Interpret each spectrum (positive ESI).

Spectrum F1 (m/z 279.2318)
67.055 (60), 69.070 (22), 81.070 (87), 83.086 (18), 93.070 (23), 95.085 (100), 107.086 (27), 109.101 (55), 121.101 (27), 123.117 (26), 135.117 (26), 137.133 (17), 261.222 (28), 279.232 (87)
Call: Composition C18H31O2+; not identified further. Likely class: Fatty Acyls. (p = 1.00). It comes off at 317 s.
Annotated peaks: 67.055 C5H7+; 69.070 C5H9+; 81.070 C6H9+; 83.086 C6H11+; 93.070 C7H9+; 95.085 C7H11+; 107.086 C8H11+; 109.101 C8H13+; 123.117 C9H15+; 137.133 C10H17+; 261.222 C18H29O+ (loss of H2O); 279.232 C18H31O2+ (precursor)

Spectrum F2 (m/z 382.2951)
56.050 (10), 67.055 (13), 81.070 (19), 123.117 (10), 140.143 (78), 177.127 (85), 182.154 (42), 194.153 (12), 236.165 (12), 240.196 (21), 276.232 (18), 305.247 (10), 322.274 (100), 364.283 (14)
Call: Composition C22H40NO4+; not identified further. (p = 0.99). It comes off at 318 s.
Annotated peaks: 56.050 C3H6N+; 67.055 C5H7+; 81.070 C6H9+; 123.117 C9H15+; 140.143 C9H18N+; 177.127 C12H17O+; 182.154 C11H20NO+; 194.153 C12H20NO+; 236.165 C14H22NO2+; 240.196 C14H26NO2+; 276.232 C18H30NO+; 305.247 C20H33O2+ (loss of C2H7NO2); 322.274 C20H36NO2+ (loss of C2H4O2)

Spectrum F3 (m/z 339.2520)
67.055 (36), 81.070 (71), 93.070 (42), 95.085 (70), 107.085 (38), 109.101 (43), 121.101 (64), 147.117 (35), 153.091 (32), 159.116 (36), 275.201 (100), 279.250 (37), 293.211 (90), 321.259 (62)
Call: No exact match. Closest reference: FA 18:2;O3 ([M+H-H2O]+ 311.2217), shifted by +28.0313 (+C2H4). 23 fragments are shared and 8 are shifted. That gives C20H35O4+. The formula is firmer than the structure. It comes off at 318 s.
Annotated peaks: 67.055 C5H7+; 81.070 C6H9+; 93.070 C7H9+; 95.085 C7H11+; 107.085 C8H11+; 109.101 C8H13+; 147.117 C11H15+; 159.116 C12H15+; 275.201 C18H27O2+ (loss of C2H8O2); 293.211 C18H29O3+ (loss of C2H6O)

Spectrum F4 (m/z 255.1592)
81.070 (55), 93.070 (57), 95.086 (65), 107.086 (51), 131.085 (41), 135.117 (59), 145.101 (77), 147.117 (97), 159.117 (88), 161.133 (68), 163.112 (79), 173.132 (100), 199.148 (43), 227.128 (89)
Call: Composition C14H23O4+; not identified further. (p = 0.97). It comes off at 319 s.
Annotated peaks: 81.070 C6H9+; 93.070 C7H9+; 95.086 C7H11+; 107.086 C8H11+; 131.085 C10H11+; 145.101 C11H13+; 147.117 C11H15+; 159.117 C12H15+ (loss of C2H8O4); 161.133 C12H17+ (loss of C2H6O4); 163.112 C11H15O+ (loss of C3H8O3); 173.132 C13H17+ (loss of CH6O4); 227.128 C12H19O4+ (loss of C2H4)

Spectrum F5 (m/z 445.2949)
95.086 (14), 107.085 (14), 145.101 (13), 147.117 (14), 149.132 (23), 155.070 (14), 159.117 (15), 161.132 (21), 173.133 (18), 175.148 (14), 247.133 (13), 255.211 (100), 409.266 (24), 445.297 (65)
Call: Composition C27H41O5+; not identified further. Likely class: Steroids and steroid derivatives. (p = 0.99). It comes off at 319 s.
Annotated peaks: 95.086 C7H11+; 107.085 C8H11+; 145.101 C11H13+; 147.117 C11H15+; 149.132 C11H17+; 155.070 C8H11O3+; 159.117 C12H15+; 161.132 C12H17+; 173.133 C13H17+; 175.148 C13H19+; 247.133 C15H19O3+; 255.211 C19H27+; 445.297 C27H41O5+ (precursor)

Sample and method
Source given for the study: environmental samples
Acquired on: Q Exactive
Preparation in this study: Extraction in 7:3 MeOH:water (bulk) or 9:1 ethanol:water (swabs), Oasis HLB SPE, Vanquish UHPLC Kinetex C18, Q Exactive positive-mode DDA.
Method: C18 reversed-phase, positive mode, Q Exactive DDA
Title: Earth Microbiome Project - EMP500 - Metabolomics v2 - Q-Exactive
